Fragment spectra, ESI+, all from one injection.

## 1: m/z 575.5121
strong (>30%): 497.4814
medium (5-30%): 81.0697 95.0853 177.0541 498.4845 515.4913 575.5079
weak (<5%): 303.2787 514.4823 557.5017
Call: Tentative composition C36H67N2O3+. Elutes at 10.6 min.
Peak formulas, by exact mass: 575.5079 = C36H67N2O3+ precursor | 557.5017 = C36H65N2O2+ loss of H2O | 515.4913 = C34H63N2O+ loss of C2H4O2 | 497.4814 = C34H61N2+ loss of C2H6O3 | 177.0541 = C10H9O3+ | 95.0853 = C7H11+ | 81.0697 = C6H9+

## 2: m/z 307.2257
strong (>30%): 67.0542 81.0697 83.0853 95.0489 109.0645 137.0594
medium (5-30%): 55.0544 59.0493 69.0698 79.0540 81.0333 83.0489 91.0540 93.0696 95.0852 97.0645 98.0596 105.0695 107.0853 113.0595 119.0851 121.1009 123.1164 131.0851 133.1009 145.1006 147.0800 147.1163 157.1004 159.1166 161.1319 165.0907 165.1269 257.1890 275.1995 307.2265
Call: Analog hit: 14-(hydroxymethyl)-5,9-dimethyltetracyclo[11.2.1.0,.0,]hexadecan-5-ol | CC1(O)CCCC2(C)C1CCC13CC(CO)C(CCC12)C3 | [M+H]+ | delta +13.9793 | +O -H2. That gives C19H30O3 ([M+H]+). The formula is firmer than the structure. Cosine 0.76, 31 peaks. Elutes at 10.3 min.
Peak formulas, by exact mass: 307.2265 = C19H31O3+ precursor | 165.0907 = C10H13O2+ | 161.1319 = C12H17+ | 159.1166 = C12H15+ | 157.1004 = C12H13+ | 147.1163 = C11H15+ | 147.0800 = C10H11O+ | 145.1006 = C11H13+ | 137.0594 = C8H9O2+ | 133.1009 = C10H13+ | 131.0851 = C10H11+ | 123.1164 = C9H15+ | 119.0851 = C9H11+ | 113.0595 = C6H9O2+ | 109.0645 = C7H9O+ | 107.0853 = C8H11+ | 105.0695 = C8H9+ | 97.0645 = C6H9O+ | 95.0852 = C7H11+ | 95.0489 = C6H7O+ | 93.0696 = C7H9+ | 91.0540 = C7H7+ | 83.0853 = C6H11+ | 83.0489 = C5H7O+ | 81.0697 = C6H9+ | 81.0333 = C5H5O+ | 79.0540 = C6H7+ | 69.0698 = C5H9+ | 67.0542 = C5H7+ | 55.0544 = C4H7+

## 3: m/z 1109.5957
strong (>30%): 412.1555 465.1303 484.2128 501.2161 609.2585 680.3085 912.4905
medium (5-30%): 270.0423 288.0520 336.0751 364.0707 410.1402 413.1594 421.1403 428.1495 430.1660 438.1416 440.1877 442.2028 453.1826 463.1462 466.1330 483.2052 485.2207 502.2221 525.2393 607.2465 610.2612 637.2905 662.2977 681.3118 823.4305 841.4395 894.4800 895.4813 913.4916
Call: Unknown. Elutes at 10.1 min.

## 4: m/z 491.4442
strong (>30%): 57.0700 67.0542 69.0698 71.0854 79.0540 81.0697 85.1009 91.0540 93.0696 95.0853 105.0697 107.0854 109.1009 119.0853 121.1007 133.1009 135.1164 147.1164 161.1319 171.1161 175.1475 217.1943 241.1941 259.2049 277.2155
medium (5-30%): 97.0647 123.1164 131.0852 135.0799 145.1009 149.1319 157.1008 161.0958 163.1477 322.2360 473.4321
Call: Likely formula C32H58O3 ([M+H]+, ion C32H59O3+). Elutes at 10.0 min.
Peak formulas, by exact mass: 277.2155 = C18H29O2+ | 259.2049 = C18H27O+ | 241.1941 = C18H25+ | 217.1943 = C16H25+ | 175.1475 = C13H19+ | 171.1161 = C13H15+ | 163.1477 = C12H19+ | 161.1319 = C12H17+ | 161.0958 = C11H13O+ | 157.1008 = C12H13+ | 149.1319 = C11H17+ | 147.1164 = C11H15+ | 145.1009 = C11H13+ | 135.1164 = C10H15+ | 135.0799 = C9H11O+ | 133.1009 = C10H13+ | 131.0852 = C10H11+ | 123.1164 = C9H15+ | 119.0853 = C9H11+ | 109.1009 = C8H13+ | 107.0854 = C8H11+ | 105.0697 = C8H9+ | 97.0647 = C6H9O+ | 95.0853 = C7H11+ | 93.0696 = C7H9+ | 91.0540 = C7H7+ | 85.1009 = C6H13+ | 81.0697 = C6H9+ | 79.0540 = C6H7+ | 71.0854 = C5H11+ | 69.0698 = C5H9+ | 67.0542 = C5H7+ | 57.0700 = C4H9+

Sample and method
Organism: Alternaria
Instrument: Q Exactive
Preparation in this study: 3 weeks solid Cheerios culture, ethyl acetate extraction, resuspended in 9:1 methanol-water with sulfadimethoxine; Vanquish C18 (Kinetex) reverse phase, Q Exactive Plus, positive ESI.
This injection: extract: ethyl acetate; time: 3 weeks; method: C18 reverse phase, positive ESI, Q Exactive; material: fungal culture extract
Title: Chemical and Genetic Fungal Diversity
